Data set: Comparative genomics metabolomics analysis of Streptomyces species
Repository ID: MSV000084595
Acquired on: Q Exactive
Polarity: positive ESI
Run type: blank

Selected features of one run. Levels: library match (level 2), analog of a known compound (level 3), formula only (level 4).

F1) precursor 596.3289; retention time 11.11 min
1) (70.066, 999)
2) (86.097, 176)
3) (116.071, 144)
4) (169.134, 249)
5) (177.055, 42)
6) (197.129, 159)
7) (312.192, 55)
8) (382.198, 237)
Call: Likely formula C28H45N5O9 ([M+H]+, ion C28H46N5O9+). Class: Polypeptides. (p = 0.99).
Peaks: m/z 70.066 C4H8N+ | m/z 86.097 C5H12N+ | m/z 116.071 C5H10NO2+ | m/z 169.134 C9H17N2O+ | m/z 177.055 C10H9O3+ | m/z 197.129 C10H17N2O2+ | m/z 312.192 C15H26N3O4+ | m/z 382.198 C18H28N3O6+

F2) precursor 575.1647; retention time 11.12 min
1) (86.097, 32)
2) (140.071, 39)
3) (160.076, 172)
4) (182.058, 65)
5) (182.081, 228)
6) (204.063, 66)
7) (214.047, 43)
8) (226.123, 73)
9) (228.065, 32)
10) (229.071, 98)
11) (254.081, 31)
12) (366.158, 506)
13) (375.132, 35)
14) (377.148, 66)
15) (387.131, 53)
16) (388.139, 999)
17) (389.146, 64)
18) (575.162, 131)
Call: No annotation.

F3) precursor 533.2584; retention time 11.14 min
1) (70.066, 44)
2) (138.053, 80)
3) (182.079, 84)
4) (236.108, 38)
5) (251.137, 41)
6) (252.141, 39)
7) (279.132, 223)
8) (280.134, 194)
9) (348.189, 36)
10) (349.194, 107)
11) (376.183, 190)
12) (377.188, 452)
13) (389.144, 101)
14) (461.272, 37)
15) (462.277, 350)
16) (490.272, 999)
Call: No confident match or formula.

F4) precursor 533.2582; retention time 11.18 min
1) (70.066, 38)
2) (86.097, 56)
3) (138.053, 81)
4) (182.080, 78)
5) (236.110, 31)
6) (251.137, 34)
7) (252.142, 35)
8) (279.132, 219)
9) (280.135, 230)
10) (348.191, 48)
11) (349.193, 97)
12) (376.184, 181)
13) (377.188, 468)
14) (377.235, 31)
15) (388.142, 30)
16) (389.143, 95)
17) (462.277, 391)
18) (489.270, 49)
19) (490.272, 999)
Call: No annotation.

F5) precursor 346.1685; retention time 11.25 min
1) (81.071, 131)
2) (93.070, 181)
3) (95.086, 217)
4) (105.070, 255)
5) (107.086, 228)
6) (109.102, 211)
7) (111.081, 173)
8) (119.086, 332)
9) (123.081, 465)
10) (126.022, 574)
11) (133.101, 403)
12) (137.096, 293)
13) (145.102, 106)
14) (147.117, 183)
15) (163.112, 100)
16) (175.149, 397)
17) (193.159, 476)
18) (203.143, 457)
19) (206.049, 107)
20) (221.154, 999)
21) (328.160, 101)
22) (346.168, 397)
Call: Likely formula C16H27NO5S ([M+H]+, ion C16H28NO5S+). (p = 0.71).
Peaks: m/z 81.071 C6H9+ | m/z 93.070 C7H9+ | m/z 95.086 C7H11+ | m/z 105.070 C8H9+ | m/z 107.086 C8H11+ | m/z 109.102 C8H13+ | m/z 111.081 C7H11O+ | m/z 119.086 C9H11+ | m/z 123.081 C8H11O+ | m/z 126.022 C2H8NO3S+ | m/z 133.101 C10H13+ | m/z 137.096 C9H13O+ | m/z 145.102 C11H13+ | m/z 147.117 C11H15+ | m/z 163.112 C11H15O+ | m/z 175.149 C13H19+ | m/z 193.159 C13H21O+ | m/z 203.143 C14H19O+ | m/z 206.049 C7H12NO4S+ | m/z 221.154 C14H21O2+ | m/z 328.160 C16H26NO4S+ | m/z 346.168 C16H28NO5S+ (precursor)

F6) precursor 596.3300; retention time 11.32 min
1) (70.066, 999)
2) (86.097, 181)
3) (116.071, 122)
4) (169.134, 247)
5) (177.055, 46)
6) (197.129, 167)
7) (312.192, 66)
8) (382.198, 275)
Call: Likely formula C28H45N5O9 ([M+H]+, ion C28H46N5O9+). Class: Polypeptides. (p = 0.99).
Peaks: m/z 70.066 C4H8N+ | m/z 86.097 C5H12N+ | m/z 116.071 C5H10NO2+ | m/z 169.134 C9H17N2O+ | m/z 177.055 C10H9O3+ | m/z 197.129 C10H17N2O2+ | m/z 312.192 C15H26N3O4+ | m/z 382.198 C18H28N3O6+

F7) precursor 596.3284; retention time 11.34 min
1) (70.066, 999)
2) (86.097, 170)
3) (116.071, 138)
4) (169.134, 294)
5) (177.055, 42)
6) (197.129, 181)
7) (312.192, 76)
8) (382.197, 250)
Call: Likely formula C28H45N5O9 ([M+H]+, ion C28H46N5O9+). Class: Polypeptides. (p = 0.99).
Peaks: m/z 70.066 C4H8N+ | m/z 86.097 C5H12N+ | m/z 116.071 C5H10NO2+ | m/z 169.134 C9H17N2O+ | m/z 177.055 C10H9O3+ | m/z 197.129 C10H17N2O2+ | m/z 312.192 C15H26N3O4+ | m/z 382.197 C18H28N3O6+

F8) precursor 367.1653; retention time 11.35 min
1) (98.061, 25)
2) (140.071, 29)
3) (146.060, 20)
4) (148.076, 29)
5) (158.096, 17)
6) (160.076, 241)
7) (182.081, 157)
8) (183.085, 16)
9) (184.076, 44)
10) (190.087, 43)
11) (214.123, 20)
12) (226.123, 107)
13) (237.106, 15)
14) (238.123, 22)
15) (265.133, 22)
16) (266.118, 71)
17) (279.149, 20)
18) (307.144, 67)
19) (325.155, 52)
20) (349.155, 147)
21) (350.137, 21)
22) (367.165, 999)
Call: Likely formula C21H22N2O4 ([M+H]+, ion C21H23N2O4+). (p = 0.94).
Ranked candidates for C21H22N2O4 [M+H]+: Speradine a, CC(=O)C1=C(O)C2C3C4C(=O)N(C)c5cccc(c54)CC3C(C)(C)N2C1=O: 0.23 | something else: 0.77
Peaks: m/z 98.061 C5H8NO+ | m/z 140.071 C7H10NO2+ | m/z 146.060 C9H8NO+ | m/z 148.076 C9H10NO+ | m/z 158.096 C11H12N+ | m/z 160.076 C10H10NO+ | m/z 182.081 C9H12NO3+ | m/z 184.076 C12H10NO+ | m/z 190.087 C11H12NO2+ | m/z 214.123 C14H16NO+ | m/z 226.123 C15H16NO+ | m/z 238.123 C16H16NO+ | m/z 266.118 C17H16NO2+ | m/z 307.144 C19H19N2O2+ | m/z 325.155 C19H21N2O3+ | m/z 349.155 C21H21N2O3+ | m/z 367.165 C21H23N2O4+ (precursor)

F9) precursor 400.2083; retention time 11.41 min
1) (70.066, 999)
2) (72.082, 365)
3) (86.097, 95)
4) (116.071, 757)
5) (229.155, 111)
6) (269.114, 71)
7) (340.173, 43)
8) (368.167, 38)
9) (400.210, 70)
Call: Likely formula C18H29N3O7 ([M+H]+, ion C18H30N3O7+). Class: Carboxylic acids and derivatives. (p = 0.95).
Peaks: m/z 70.066 C4H8N+ | m/z 72.082 C4H10N+ | m/z 86.097 C5H12N+ | m/z 116.071 C5H10NO2+ | m/z 229.155 C11H21N2O3+ | m/z 269.114 C12H17N2O5+ | m/z 400.210 C18H30N3O7+ (precursor)

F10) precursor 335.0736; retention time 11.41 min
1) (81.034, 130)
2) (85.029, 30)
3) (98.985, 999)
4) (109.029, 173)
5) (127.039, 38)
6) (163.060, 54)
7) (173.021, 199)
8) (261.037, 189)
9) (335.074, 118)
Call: Likely formula C9H19O11P ([M+H]+, ion C9H20O11P+). Class: Glycerophospholipids. (p = 1.00).
Ranked candidates for C9H19O11P [M+H]+: Glycerylphosphoinositol, O=P(O)(OCC(O)CO)OC1C(O)C(O)C(O)C(O)C1O: 0.38 | O=P(O)(OCC(O)CO)OC1OC(CO)C(O)C(O)C1O: 0.04 | O=P(O)(OC(CO)CO)OC1C(O)C(O)C(O)C(O)C1O (in silico): 0.03 | something else: 0.55
Peaks: m/z 81.034 C5H5O+ | m/z 98.985 H4O4P+ | m/z 109.029 C6H5O2+ | m/z 163.060 C6H11O5+ | m/z 173.021 C3H10O6P+ | m/z 261.037 C6H14O9P+ | m/z 335.074 C9H20O11P+ (precursor)

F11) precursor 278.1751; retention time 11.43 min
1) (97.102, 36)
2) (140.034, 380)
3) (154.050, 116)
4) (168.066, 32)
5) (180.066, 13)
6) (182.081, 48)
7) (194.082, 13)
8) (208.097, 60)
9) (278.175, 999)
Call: Level 2: 2-hydroxy-6,6a,8,10-tetramethyl-6,7,8,9,10,10a-hexahydroisochromeno[4,3-c]pyridin-1-one | C16H23NO3 | [M+H]+ | CC1CC(C)C2c3c(ccn(O)c3=O)OC(C)C2(C)C1. Class: Benzopyrans.
Peaks: m/z 140.034 C6H6NO3+ | m/z 154.050 C7H8NO3+ | m/z 168.066 C8H10NO3+ | m/z 180.066 C9H10NO3+ | m/z 182.081 C9H12NO3+ | m/z 194.082 C10H12NO3+ | m/z 208.097 C11H14NO3+ | m/z 278.175 C16H24NO3+ (precursor)

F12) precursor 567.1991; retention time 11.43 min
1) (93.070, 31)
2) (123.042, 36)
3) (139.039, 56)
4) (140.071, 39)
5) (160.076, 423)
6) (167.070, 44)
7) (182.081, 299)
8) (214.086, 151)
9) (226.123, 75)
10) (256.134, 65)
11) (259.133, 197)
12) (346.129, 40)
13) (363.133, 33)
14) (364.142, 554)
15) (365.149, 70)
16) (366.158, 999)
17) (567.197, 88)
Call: Unassigned.

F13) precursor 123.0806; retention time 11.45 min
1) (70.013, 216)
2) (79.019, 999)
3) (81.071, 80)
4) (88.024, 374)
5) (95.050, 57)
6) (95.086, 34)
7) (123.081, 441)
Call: Likely formula C8H10O ([M+H]+, ion C8H11O+). (p = 0.96).
Peaks: m/z 79.019 C5H3O+ | m/z 81.071 C6H9+ | m/z 95.050 C6H7O+ | m/z 123.081 C8H11O+ (precursor)

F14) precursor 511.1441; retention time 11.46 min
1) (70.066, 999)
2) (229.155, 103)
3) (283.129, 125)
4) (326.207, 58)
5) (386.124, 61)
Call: Unknown.

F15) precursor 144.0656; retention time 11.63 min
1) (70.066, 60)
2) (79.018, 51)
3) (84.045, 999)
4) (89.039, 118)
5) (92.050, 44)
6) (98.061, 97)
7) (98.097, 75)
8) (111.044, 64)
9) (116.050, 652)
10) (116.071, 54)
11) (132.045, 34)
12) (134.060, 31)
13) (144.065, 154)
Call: The ion is C6H10NO3+. (p = 0.99).
Ranked candidates: Methyl L-pyroglutamate, COC(=O)C1CCC(O)=N1 as [M+H]+: 0.10 | Glutamic acid gamma methyl ester, COC(=O)CCC(N)C(=O)O as [M+H-H2O]+: 0.06 | something else: 0.84
Peaks: m/z 70.066 C4H8N+ | m/z 79.018 C5H3O+ | m/z 84.045 C4H6NO+ | m/z 98.061 C5H8NO+ | m/z 116.071 C5H10NO2+ | m/z 144.065 C6H10NO3+ (precursor)

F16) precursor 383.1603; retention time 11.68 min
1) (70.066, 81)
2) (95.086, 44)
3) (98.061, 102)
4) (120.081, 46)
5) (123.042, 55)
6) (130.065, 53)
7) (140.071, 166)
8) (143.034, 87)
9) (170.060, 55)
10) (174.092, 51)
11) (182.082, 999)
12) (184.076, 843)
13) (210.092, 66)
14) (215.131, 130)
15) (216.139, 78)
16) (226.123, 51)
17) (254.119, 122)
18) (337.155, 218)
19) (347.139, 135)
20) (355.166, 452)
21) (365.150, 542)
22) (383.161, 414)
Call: Best formula C21H22N2O5 as [M+H]+; not identified further.
Peaks: m/z 70.066 C4H8N+ | m/z 95.086 C7H11+ | m/z 98.061 C5H8NO+ | m/z 120.081 C8H10N+ | m/z 130.065 C9H8N+ | m/z 140.071 C7H10NO2+ | m/z 143.034 C6H7O4+ | m/z 170.060 C11H8NO+ | m/z 174.092 C11H12NO+ | m/z 182.082 C9H12NO3+ | m/z 184.076 C12H10NO+ | m/z 210.092 C14H12NO+ | m/z 215.131 C14H17NO+• | m/z 216.139 C14H18NO+ | m/z 226.123 C15H16NO+ | m/z 254.119 C16H16NO2+ | m/z 337.155 C20H21N2O3+ | m/z 347.139 C21H19N2O3+ | m/z 355.166 C20H23N2O4+ | m/z 365.150 C21H21N2O4+ | m/z 383.161 C21H23N2O5+ (precursor)

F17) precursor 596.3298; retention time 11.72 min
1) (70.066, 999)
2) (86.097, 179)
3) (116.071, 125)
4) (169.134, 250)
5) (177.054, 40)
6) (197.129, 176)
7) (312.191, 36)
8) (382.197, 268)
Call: Likely formula C28H45N5O9 ([M+H]+, ion C28H46N5O9+). Class: Polypeptides. (p = 0.99).
Peaks: m/z 70.066 C4H8N+ | m/z 86.097 C5H12N+ | m/z 116.071 C5H10NO2+ | m/z 169.134 C9H17N2O+ | m/z 197.129 C10H17N2O2+ | m/z 382.197 C18H28N3O6+

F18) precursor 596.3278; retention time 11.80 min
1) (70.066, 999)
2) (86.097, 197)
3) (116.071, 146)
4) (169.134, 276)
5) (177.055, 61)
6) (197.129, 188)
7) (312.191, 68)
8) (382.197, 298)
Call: Likely formula C28H45N5O9 ([M+H]+, ion C28H46N5O9+). Class: Polypeptides. (p = 0.99).
Peaks: m/z 70.066 C4H8N+ | m/z 86.097 C5H12N+ | m/z 116.071 C5H10NO2+ | m/z 169.134 C9H17N2O+ | m/z 177.055 C10H9O3+ | m/z 197.129 C10H17N2O2+ | m/z 382.197 C18H28N3O6+

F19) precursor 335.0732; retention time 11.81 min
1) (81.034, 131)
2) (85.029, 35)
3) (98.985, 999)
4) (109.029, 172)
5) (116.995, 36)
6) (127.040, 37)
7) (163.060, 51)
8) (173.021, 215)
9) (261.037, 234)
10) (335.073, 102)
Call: Likely formula C9H19O11P ([M+H]+, ion C9H20O11P+). Class: Glycerophospholipids. (p = 1.00).
Ranked candidates for C9H19O11P [M+H]+: Glycerylphosphoinositol, O=P(O)(OCC(O)CO)OC1C(O)C(O)C(O)C(O)C1O: 0.38 | O=P(O)(OCC(O)CO)OC1OC(CO)C(O)C(O)C1O: 0.04 | O=P(O)(OC(CO)CO)OC1C(O)C(O)C(O)C(O)C1O (in silico): 0.03 | something else: 0.55
Peaks: m/z 81.034 C5H5O+ | m/z 98.985 H4O4P+ | m/z 109.029 C6H5O2+ | m/z 163.060 C6H11O5+ | m/z 173.021 C3H10O6P+ | m/z 261.037 C6H14O9P+ | m/z 335.073 C9H20O11P+ (precursor)

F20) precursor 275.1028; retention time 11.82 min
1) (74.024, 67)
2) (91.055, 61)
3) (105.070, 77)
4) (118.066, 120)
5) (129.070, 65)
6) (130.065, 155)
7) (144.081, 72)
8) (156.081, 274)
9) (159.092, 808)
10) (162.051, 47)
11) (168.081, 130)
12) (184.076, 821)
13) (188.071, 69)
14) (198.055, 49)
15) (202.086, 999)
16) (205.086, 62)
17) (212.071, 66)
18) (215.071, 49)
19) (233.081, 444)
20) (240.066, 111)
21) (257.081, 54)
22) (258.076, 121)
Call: Ion C14H15N2O4+; neutral C14H14N2O4, RDBE 9; structure open.
Peaks: m/z 74.024 C2H4NO2+ | m/z 91.055 C7H7+ | m/z 105.070 C8H9+ | m/z 118.066 C8H8N+ | m/z 129.070 C10H9+ | m/z 130.065 C9H8N+ | m/z 144.081 C10H10N+ | m/z 156.081 C11H10N+ | m/z 159.092 C10H11N2+ | m/z 168.081 C12H10N+ | m/z 184.076 C12H10NO+ | m/z 188.071 C11H10NO2+ | m/z 198.055 C12H8NO2+ | m/z 202.086 C12H12NO2+ | m/z 205.086 C12H13O3+ | m/z 212.071 C13H10NO2+ | m/z 215.071 C13H11O3+ | m/z 233.081 C13H13O4+ | m/z 240.066 C14H10NO3+ | m/z 258.076 C14H12NO4+

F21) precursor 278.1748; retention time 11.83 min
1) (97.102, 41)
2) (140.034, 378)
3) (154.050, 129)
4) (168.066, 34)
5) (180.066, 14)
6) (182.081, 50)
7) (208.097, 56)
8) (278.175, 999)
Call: [M+H]+, C16H23NO3, c1cc2c(c(=O)n1O)C1C(C)CC(C)CC1(C)C(C)O2, 2-hydroxy-6,6a,8,10-tetramethyl-6,7,8,9,10,10a-hexahydroisochromeno[4,3-c]pyridin-1-one [level 2]. Belongs to Organoheterocyclic compounds > Benzopyrans.
Peaks: m/z 140.034 C6H6NO3+ | m/z 154.050 C7H8NO3+ | m/z 168.066 C8H10NO3+ | m/z 180.066 C9H10NO3+ | m/z 182.081 C9H12NO3+ | m/z 208.097 C11H14NO3+ | m/z 278.175 C16H24NO3+ (precursor)

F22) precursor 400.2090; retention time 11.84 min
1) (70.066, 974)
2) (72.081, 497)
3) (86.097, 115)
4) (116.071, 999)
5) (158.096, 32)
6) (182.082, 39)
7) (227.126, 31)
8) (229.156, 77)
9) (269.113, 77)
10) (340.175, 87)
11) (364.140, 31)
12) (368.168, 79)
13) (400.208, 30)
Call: Likely formula C18H29N3O7 ([M+H]+, ion C18H30N3O7+). Class: Carboxylic acids and derivatives. (p = 0.93).
Peaks: m/z 70.066 C4H8N+ | m/z 72.081 C4H10N+ | m/z 86.097 C5H12N+ | m/z 116.071 C5H10NO2+ | m/z 229.156 C11H21N2O3+ | m/z 400.208 C18H30N3O7+ (precursor)

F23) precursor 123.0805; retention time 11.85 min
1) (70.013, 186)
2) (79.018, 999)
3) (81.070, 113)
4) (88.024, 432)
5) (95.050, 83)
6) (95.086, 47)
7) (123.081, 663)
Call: Likely formula C8H10O ([M+H]+, ion C8H11O+). (p = 0.96).
Peaks: m/z 79.018 C5H3O+ | m/z 81.070 C6H9+ | m/z 95.050 C6H7O+ | m/z 95.086 C7H11+ | m/z 123.081 C8H11O+ (precursor)

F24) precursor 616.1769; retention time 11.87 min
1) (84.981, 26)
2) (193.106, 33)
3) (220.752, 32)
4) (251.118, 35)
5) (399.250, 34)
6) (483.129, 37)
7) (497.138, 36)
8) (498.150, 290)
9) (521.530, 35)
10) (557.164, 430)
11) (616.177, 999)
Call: Unassigned.

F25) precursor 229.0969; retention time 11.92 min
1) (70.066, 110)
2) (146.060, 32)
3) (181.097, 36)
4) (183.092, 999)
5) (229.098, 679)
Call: Best ion formula, uncertain: C13H13N2O2+. (p = 0.76).
Peaks: m/z 70.066 C4H8N+ | m/z 183.092 C12H11N2+ | m/z 229.098 C13H13N2O2+ (precursor)
